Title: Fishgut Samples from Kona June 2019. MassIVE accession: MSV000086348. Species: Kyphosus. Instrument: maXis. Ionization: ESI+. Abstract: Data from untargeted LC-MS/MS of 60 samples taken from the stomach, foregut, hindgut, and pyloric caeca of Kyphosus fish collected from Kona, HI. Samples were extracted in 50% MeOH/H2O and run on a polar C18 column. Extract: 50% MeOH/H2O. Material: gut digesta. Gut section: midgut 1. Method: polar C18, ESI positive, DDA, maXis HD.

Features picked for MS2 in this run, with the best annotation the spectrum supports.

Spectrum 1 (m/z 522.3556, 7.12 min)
184.0738; 1.000 <C5H15NO4P+> | 339.2896; 0.394 <C21H39O3+> | 104.1075; 0.248 <C5H14NO+> | 522.3529; 0.153 <precursor> | 340.2939; 0.076 | 185.0770; 0.063 | 196.0738; 0.052 <C6H15NO4P+> | 352.2853; 0.049 <C21H38NO3+> | 173.0208; 0.048 <C3H10O6P+> | 116.1066; 0.045 <C6H14NO+> | 155.0108; 0.043 <C3H8O5P+> | 125.0006; 0.041 <C2H6O4P+> | 265.2532; 0.038 | 504.3459; 0.035 | 86.0969; 0.034 | 88.0391; 0.023 | 505.3492; 0.022 | 98.9849; 0.022 | 105.1117; 0.021 | 423.3222; 0.019 | 460.2507; 0.019 | 121.1009; 0.017
ID: lysophosphatidylcholine; LPC 18:1; C26H52NO7P; [M+H]+. Double-bond position and branching are not determined.

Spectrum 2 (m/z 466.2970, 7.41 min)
136.0759; 1.000 <C8H10NO+> | 165.0556; 0.746 <C9H9O3+> | 182.0820; 0.355 <C9H12NO3+> | 131.0858; 0.186 <C10H11+> | 123.0443; 0.162 <C7H7O2+> | 119.0852; 0.143 <C9H11+> | 145.1007; 0.142 <C11H13+> | 91.0562; 0.114 | 147.1159; 0.112 | 119.0490; 0.106 <C8H7O+> | 105.0697; 0.106 <C8H9+> | 311.2606; 0.104 | 187.1473; 0.104 | 155.0115; 0.101 | 184.0736; 0.090 | 117.0692; 0.086 <C9H9+> | 147.0449; 0.080 <C9H7O2+> | 161.1319; 0.074 <C12H17+> | 185.1362; 0.074 | 133.1033; 0.069 | 159.1170; 0.066 <C12H15+> | 183.0848; 0.062
ID: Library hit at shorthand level: FA 20:5 amide of tyrosine | C29H39NO4 | [M+H]+. Belongs to N-acyl amide.

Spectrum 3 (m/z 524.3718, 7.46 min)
184.0738; 1.000 <C5H15NO4P+> | 104.1073; 0.254 <C5H14NO+> | 524.3712; 0.169 <precursor> | 341.3057; 0.122 <C21H41O3+> | 185.0770; 0.066 | 125.0001; 0.061 <C2H6O4P+> | 506.3609; 0.049 <C26H53NO6P+ (H2O lost)> | 86.0969; 0.047 <C5H12N+> | 258.1106; 0.026 | 342.3094; 0.023 | 105.1106; 0.015 | 507.3643; 0.015 | 166.0633; 0.013
ID: Fragments are those of a lysophosphatidylcholine. Mass fits LPC 18:0, C26H54NO7P, as [M+H]+.

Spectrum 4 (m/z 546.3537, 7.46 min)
487.2797; 1.000 <C23H45NaO7P+ (C3H9N lost)> | 104.1073; 0.282 <C5H14NO+> | 488.2835; 0.250 | 341.3057; 0.203 <C21H41O3+> | 146.9821; 0.186 <C2H5NaO4P+> | 546.3524; 0.152 <precursor> | 489.2862; 0.043 | 342.3096; 0.041 | 207.9981; 0.040 | 86.0971; 0.038 <C5H12N+> | 443.2527; 0.025 | 105.1105; 0.020 | 184.0736; 0.019 | 176.9926; 0.011
ID: C26H54NO7P, seen as [M+Na]+: LPC 18:0. The spectrum gives chain length, not branching or attachment site. Belongs to lysophosphatidylcholine.

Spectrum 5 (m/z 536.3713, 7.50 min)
196.0737; 1.000 <C6H15NO4P+> | 116.1071; 0.593 <C6H14NO+> | 184.0732; 0.431 <C5H15NO4P+> | 98.0965; 0.318 <C6H12N+> | 536.3737; 0.310 <precursor> | 104.1074; 0.209 <C5H14NO+> | 353.3021; 0.113 | 197.0766; 0.095 | 518.3642; 0.076 | 534.3890; 0.071 | 487.2840; 0.062 | 124.9998; 0.060 <C2H6O4P+> | 341.3074; 0.060 | 185.0755; 0.047 | 117.1119; 0.047 | 519.3644; 0.045 | 109.1003; 0.039 | 198.0918; 0.035 | 270.1122; 0.034 | 354.3088; 0.029 | 506.3636; 0.028 | 258.1071; 0.028
ID: [M+H]+ of LPC 19:1, C27H54NO7P (rule-based lipid annotation).

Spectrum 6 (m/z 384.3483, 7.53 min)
338.3428; 1.000 <C22H44NO+ (CH2O2 lost)> | 339.3438; 0.301 | 320.3311; 0.132 <C22H42N+ (CH2O2 + H2O lost)> | 126.0223; 0.062 | 120.0658; 0.047 <C4H10NO3+> | 310.3519; 0.044
ID: The ion is C23H46NO3+. (p = 0.99)

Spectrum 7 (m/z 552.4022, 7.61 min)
184.0737; 1.000 <C5H15NO4P+> | 104.1074; 0.138 <C5H14NO+> | 552.4009; 0.115 <precursor> | 462.2673; 0.073 | 185.0777; 0.062 | 550.3854; 0.060 | 342.3076; 0.059 | 125.0000; 0.035 | 341.3071; 0.034 | 534.3890; 0.027 | 86.0971; 0.025 | 549.2988; 0.025 | 207.9991; 0.025 | 258.1100; 0.024 | 463.2729; 0.021 | 461.2624; 0.021 | 532.3734; 0.015 | 367.3181; 0.014 | 444.2556; 0.012 | 120.9650; 0.010
ID: [M+H]+ of LPC 20:0, C28H58NO7P (rule-based lipid annotation). Branching and the place of the chain on the backbone are not determined.

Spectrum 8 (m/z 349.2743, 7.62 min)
179.1434; 1.000 <C12H19O+> | 349.2737; 0.207 <precursor> | 180.1469; 0.133 | 123.0804; 0.098 <C8H11O+> | 109.0649; 0.045 <C7H9O+> | 193.1587; 0.031 | 135.0809; 0.024 | 293.2112; 0.023 | 331.2629; 0.023 | 95.0850; 0.018 | 121.1024; 0.013 | 93.0712; 0.012 | 248.2020; 0.012 | 124.0841; 0.012 | 167.1421; 0.012 | 133.1012; 0.012 | 137.0964; 0.011 | 119.0858; 0.011
ID: The ion is C22H37O3+. (p = 1.00)

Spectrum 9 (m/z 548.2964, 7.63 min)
184.0736; 1.000 | 461.2645; 0.875 <C21H43NaO7P+ (C3H5NO2 lost)> | 341.3058; 0.572 <C21H41O3+> | 104.1075; 0.335 <C5H14NO+> | 207.9986; 0.274 <C3H8NNaO6P+> | 548.2959; 0.241 <precursor> | 443.2546; 0.196 <C21H41NaO6P+> | 462.2680; 0.195 | 487.2795; 0.168 <C23H45NaO7P+ (CH3NO2 lost)> | 342.3095; 0.132 | 195.0033; 0.128 <C3H9NaO6P+> | 120.9662; 0.096 | 488.2832; 0.054 | 444.2583; 0.052 | 258.1093; 0.051 | 176.9930; 0.044 <C3H7NaO5P+> | 381.2983; 0.044 <C21H42NaO4+> | 146.9815; 0.043 <C2H5NaO4P+> | 125.0003; 0.039 | 534.3917; 0.038 | 546.3508; 0.038 | 463.2697; 0.037
ID: The ion is C24H48NNaO9P+. Likely class: Glycerophospholipids. (p = 1.00)

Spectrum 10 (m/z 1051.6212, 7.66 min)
341.3060; 1.000 <C21H41O3+> | 526.3140; 0.537 | 421.2726; 0.363 <C21H42O6P+> | 508.3039; 0.248 <C24H47NO8P+> | 342.3096; 0.214 | 527.3171; 0.145 | 106.0502; 0.120 <C3H8NO3+> | 354.3012; 0.089 <C21H40NO3+> | 422.2759; 0.088 | 155.0108; 0.069 <C3H8O5P+> | 524.3719; 0.068 | 509.3074; 0.061 | 260.0532; 0.057 <C6H15NO8P+> | 88.0397; 0.050 <C3H6NO2+> | 343.3127; 0.031 | 528.3177; 0.027 | 173.0213; 0.025 | 267.2690; 0.023 | 355.3042; 0.023 | 525.3754; 0.019 | 242.0433; 0.016 | 423.2765; 0.014
ID: The ion is C48H97N2O18P2+. Likely class: Glycerophospholipids. (p = 0.95)

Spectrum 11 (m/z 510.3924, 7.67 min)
104.1073; 1.000 <C5H14NO+> | 184.0740; 0.876 <C5H15NO4P+> | 510.3921; 0.570 <precursor> | 125.0002; 0.251 <C2H6O4P+> | 508.3764; 0.189 | 86.0972; 0.153 <C5H12N+> | 181.0266; 0.074 | 105.1104; 0.058 | 240.0995; 0.057 | 185.0769; 0.054 | 166.0636; 0.046 <C5H13NO3P+> | 88.0395; 0.016 | 155.0114; 0.016 | 98.9842; 0.016 <H4O4P+> | 186.0780; 0.014 | 492.3825; 0.011
ID: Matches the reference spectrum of LPC O-18:0: C26H56NO6P, ion [M+H]+. The spectrum gives chain length, not branching or attachment site. Class: ether lysophosphatidylcholine.

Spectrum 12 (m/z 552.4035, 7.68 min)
184.0739; 1.000 <C5H15NO4P+> | 552.4025; 0.241 <precursor> | 104.1075; 0.241 <C5H14NO+> | 185.0767; 0.067 | 462.2679; 0.056 | 258.1107; 0.042 <C8H21NO6P+> | 534.3914; 0.040 <C28H57NO6P+ (H2O lost)> | 125.0002; 0.037 | 369.3358; 0.036 | 342.3078; 0.033 | 86.0968; 0.030 | 550.3884; 0.022 | 341.3060; 0.020 | 463.2696; 0.017 | 195.0033; 0.017 | 207.9996; 0.016 | 535.3971; 0.016 | 549.2984; 0.016 | 105.1109; 0.015 | 444.2561; 0.014 | 461.2651; 0.011 | 120.9668; 0.011
ID: [M+H]+ of LPC 20:0, C28H58NO7P (rule-based lipid annotation). Branching and the place of the chain on the backbone are not determined.

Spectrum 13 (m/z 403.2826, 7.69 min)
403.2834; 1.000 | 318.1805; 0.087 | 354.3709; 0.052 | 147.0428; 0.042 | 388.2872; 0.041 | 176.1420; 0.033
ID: No annotation.

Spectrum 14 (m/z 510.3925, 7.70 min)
104.1074; 1.000 <C5H14NO+> | 184.0739; 0.820 <C5H15NO4P+> | 510.3920; 0.496 <precursor> | 125.0002; 0.250 <C2H6O4P+> | 86.0970; 0.135 <C5H12N+> | 508.3758; 0.111 | 105.1106; 0.064 | 181.0263; 0.048 | 185.0774; 0.046 | 240.1003; 0.045 | 166.0631; 0.041 <C5H13NO3P+> | 98.9848; 0.014 <H4O4P+> | 492.3821; 0.010
ID: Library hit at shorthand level: LPC O-18:0 | C26H56NO6P | [M+H]+. The spectrum gives chain length, not branching or attachment site. (ether lysophosphatidylcholine)

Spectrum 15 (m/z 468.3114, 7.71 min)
136.0761; 1.000 <C8H10NO+> | 165.0550; 0.685 <C9H9O3+> | 182.0816; 0.386 <C9H12NO3+> | 123.0447; 0.177 <C7H7O2+> | 147.0444; 0.137 <C9H7O2+> | 105.0704; 0.111 <C8H9+> | 119.0854; 0.107 <C9H11+> | 133.1016; 0.106 <C10H13+> | 91.0545; 0.092 <C7H7+> | 137.0791; 0.079 | 203.1796; 0.077 <C15H23+> | 119.0494; 0.077 <C8H7O+> | 166.0588; 0.077 | 131.0850; 0.074 <C10H11+> | 147.1169; 0.067 <C11H15+> | 121.1014; 0.067 <C9H13+> | 93.0703; 0.062 <C7H9+> | 145.1004; 0.058 | 269.2274; 0.057 <C20H29+> | 175.1487; 0.057 <C13H19+> | 287.2373; 0.057 <C20H31O+> | 157.1015; 0.055 <C12H13+>
ID: C29H41NO4, seen as [M+H]+: FA 20:4 amide of tyrosine. Compound class: N-acyl amide.

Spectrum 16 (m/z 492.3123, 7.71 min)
136.0759; 1.000 <C8H10NO+> | 184.0737; 0.783 | 165.0548; 0.616 <C9H9O3+> | 182.0821; 0.286 <C9H12NO3+> | 490.2945; 0.216 | 123.0423; 0.204 | 104.1076; 0.184 | 131.0854; 0.165 <C10H11+> | 119.0500; 0.163 <C8H7O+> | 145.1017; 0.156 <C11H13+> | 91.0553; 0.132 <C7H7+> | 129.0690; 0.111 | 137.0802; 0.104 | 137.0457; 0.099 | 185.1329; 0.095 <C14H17+> | 147.0451; 0.091 <C9H7O2+> | 166.0589; 0.089 | 107.0852; 0.071 <C8H11+> | 105.0699; 0.070 <C8H9+> | 133.0999; 0.070 | 181.1022; 0.068 <C14H13+> | 143.0847; 0.067
ID: Level 3: C31H41NO4 | [M+H]+ | FA 22:6 amide of tyrosine or isomer. Class: N-acyl amide.

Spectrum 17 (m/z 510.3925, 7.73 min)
104.1074; 1.000 <C5H14NO+> | 184.0739; 0.805 <C5H15NO4P+> | 510.3918; 0.498 <precursor> | 125.0000; 0.237 <C2H6O4P+> | 86.0968; 0.123 <C5H12N+> | 508.3762; 0.092 | 105.1105; 0.056 | 185.0767; 0.046 | 181.0263; 0.037 | 166.0628; 0.037 | 240.0996; 0.030 | 492.3813; 0.011 <C26H55NO5P+ (H2O lost)> | 98.9841; 0.010 | 87.1003; 0.010
ID: Lipid LPC O-18:0 (C26H56NO6P, [M+H]+), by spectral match. The spectrum gives chain length, not branching or attachment site. Class: ether lysophosphatidylcholine.

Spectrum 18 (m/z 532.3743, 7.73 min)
473.3004; 1.000 <C23H47NaO6P+ (C3H9N lost)> | 104.1073; 0.306 <C5H14NO+> | 474.3043; 0.247 | 532.3752; 0.130 <precursor> | 471.2863; 0.101 | 146.9826; 0.060 <C2H5NaO4P+> | 475.3047; 0.048 | 86.0965; 0.039 <C5H12N+> | 258.1104; 0.034 | 342.3076; 0.026 | 530.4421; 0.023 | 184.0732; 0.022 | 363.2929; 0.021 | 175.0869; 0.021 | 344.3155; 0.020 | 105.1104; 0.019 | 472.2892; 0.018 | 155.0102; 0.017 | 429.2742; 0.017 <C21H43NaO5P+> | 343.3136; 0.015 | 203.0829; 0.012 | 98.9840; 0.012
ID: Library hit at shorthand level: LPC O-18:0 | C26H56NO6P | [M+Na]+. Belongs to ether lysophosphatidylcholine.

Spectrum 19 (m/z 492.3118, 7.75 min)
136.0760; 1.000 <C8H10NO+> | 165.0551; 0.699 <C9H9O3+> | 184.0736; 0.691 | 182.0817; 0.296 <C9H12NO3+> | 490.2926; 0.212 | 131.0856; 0.161 <C10H11+> | 104.1081; 0.158 | 119.0490; 0.157 <C8H7O+> | 147.0451; 0.136 <C9H7O2+> | 123.0449; 0.135 <C7H7O2+> | 91.0553; 0.113 <C7H7+> | 185.1324; 0.109 <C14H17+> | 145.1026; 0.107 | 117.0700; 0.098 <C9H9+> | 105.0699; 0.086 <C8H9+> | 119.0836; 0.084 | 107.0864; 0.083 <C8H11+> | 133.1004; 0.081 | 166.0595; 0.080 | 171.1163; 0.072 <C13H15+> | 81.0710; 0.066 <C6H9+> | 173.1319; 0.061 <C13H17+>
ID: Tentative: FA 22:6 amide of tyrosine (C31H41NO4, [M+H]+). Double-bond position and branching are not determined. (N-acyl amide)

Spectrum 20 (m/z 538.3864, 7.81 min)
184.0738; 1.000 <C5H15NO4P+> | 104.1075; 0.285 <C5H14NO+> | 538.3873; 0.190 <precursor> | 124.9999; 0.056 <C2H6O4P+> | 185.0775; 0.048 | 520.3784; 0.048 <C27H55NO6P+ (H2O lost)> | 86.0974; 0.046 <C5H12N+> | 536.4051; 0.042 | 365.2691; 0.038 | 355.3202; 0.037 | 258.1114; 0.035 | 105.1111; 0.015 | 356.3225; 0.012 | 186.0775; 0.012 | 521.3808; 0.011
ID: Lipid: LPC 19:0 (C27H56NO7P, [M+H]+). Branching and the place of the chain on the backbone are not determined.

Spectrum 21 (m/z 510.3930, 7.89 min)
104.1071; 1.000 <C5H14NO+> | 184.0738; 0.815 <C5H15NO4P+> | 510.3925; 0.486 <precursor> | 125.0001; 0.251 <C2H6O4P+> | 86.0972; 0.127 <C5H12N+> | 98.9843; 0.108 <H4O4P+> | 339.2907; 0.093 | 155.0107; 0.090 | 173.0212; 0.062 | 185.0772; 0.062 | 88.0396; 0.061 | 508.3776; 0.054 | 105.1094; 0.040 | 338.3063; 0.038 | 240.0984; 0.033 | 75.0445; 0.032 | 327.3268; 0.030 | 292.3010; 0.028 | 425.3019; 0.027 | 166.0643; 0.025 | 106.0500; 0.023 | 181.0260; 0.022
ID: Level 3: C26H56NO6P | [M+H]+ | LPC O-18:0 or isomer. Class: ether lysophosphatidylcholine.

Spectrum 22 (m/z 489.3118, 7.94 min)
188.0708; 1.000 <C11H10NO2+> | 159.0928; 0.216 <C10H11N2+> | 146.0606; 0.190 <C9H8NO+> | 425.2646; 0.116 | 205.0985; 0.110 <C11H13N2O2+> | 189.0746; 0.100 | 367.1933; 0.097 | 91.0536; 0.062 <C7H7+> | 132.0823; 0.061 | 131.0862; 0.060 <C10H11+> | 173.1319; 0.053 <C13H17+> | 170.0589; 0.049 | 144.0837; 0.048 | 487.3612; 0.045 | 133.1017; 0.038 <C10H13+> | 368.1992; 0.035 | 201.1639; 0.034 <C15H21+> | 147.1188; 0.032 | 147.0632; 0.032 | 159.1185; 0.031 | 160.0922; 0.031 | 121.1020; 0.028 <C9H13+>
ID: Lipid FA 20:5 amide of tryptophan (C31H40N2O3, [M+H]+), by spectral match. Double-bond position and branching are not determined. Compound class: N-acyl amide.

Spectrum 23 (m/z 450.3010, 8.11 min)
120.0810; 1.000 <C8H10N+> | 166.0867; 0.331 <C9H12NO2+> | 131.0861; 0.102 <C10H11+> | 121.0849; 0.091 | 145.1014; 0.079 <C11H13+> | 119.0862; 0.072 <C9H11+> | 105.0701; 0.062 <C8H9+> | 159.1176; 0.061 <C12H15+> | 117.0700; 0.057 <C9H9+> | 91.0547; 0.048 <C7H7+> | 133.1010; 0.046 <C10H13+> | 173.1326; 0.046 <C13H17+> | 171.1167; 0.044 <C13H15+> | 201.1634; 0.044 <C15H21+> | 103.0546; 0.044 <C8H7+> | 93.0704; 0.043 <C7H9+> | 131.0497; 0.041 <C9H7O+> | 147.1178; 0.038 <C11H15+> | 143.0857; 0.038 <C11H11+> | 79.0553; 0.035 <C6H7+> | 149.0601; 0.033 <C9H9O2+> | 167.0889; 0.032
ID: Lipid FA 20:5 amide of phenylalanine (C29H39NO3, [M+H]+), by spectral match. Double-bond position and branching are not determined. Compound class: N-acyl amide.

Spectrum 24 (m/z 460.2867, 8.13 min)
133.0326; 1.000 <C5H9O2S+> | 104.0530; 0.940 <C4H10NS+> | 150.0583; 0.878 <C5H12NO2S+> | 460.2820; 0.516 | 131.0864; 0.434 <C10H11+> | 171.1164; 0.338 <C13H15+> | 143.0853; 0.332 <C11H11+> | 133.1014; 0.304 <C10H13+> | 145.1015; 0.294 <C11H13+> | 91.0542; 0.288 <C7H7+> | 157.1010; 0.286 <C12H13+> | 159.1165; 0.254 <C12H15+> | 129.0697; 0.248 <C10H9+> | 105.0708; 0.247 <C8H9+> | 117.0701; 0.207 <C9H9+> | 185.1335; 0.203 <C14H17+> | 119.0860; 0.194 <C9H11+> | 121.1022; 0.182 <C9H13+> | 181.1026; 0.156 | 173.1333; 0.155 <C13H17+> | 107.0854; 0.142 <C8H11+> | 412.2836; 0.136
ID: C27H41NO3S, seen as [M+H]+: FA 22:6 amide of methionine. Belongs to N-acyl amide.

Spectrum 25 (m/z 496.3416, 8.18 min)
184.0741; 1.000 <C5H15NO4P+> | 136.0754; 0.353 <C8H10NO+> | 165.0558; 0.279 <C9H9O3+> | 104.1074; 0.177 <C5H14NO+> | 496.3393; 0.135 <precursor> | 182.0804; 0.128 | 124.9993; 0.113 <C2H6O4P+> | 494.2664; 0.081 | 185.0754; 0.080 | 123.0450; 0.070 <C7H7O2+> | 137.0788; 0.063 | 166.0589; 0.052 | 119.0511; 0.049 | 86.0961; 0.046 <C5H12N+> | 147.1178; 0.044 <C11H15+> | 121.1008; 0.044 <C9H13+> | 315.2687; 0.041 <C22H35O+> | 105.1118; 0.041 | 313.2713; 0.036 | 159.1172; 0.034 | 93.0710; 0.032 | 105.0703; 0.029
ID: The ion is C24H51NO7P+. Likely class: Glycerophospholipids. (p = 0.95)
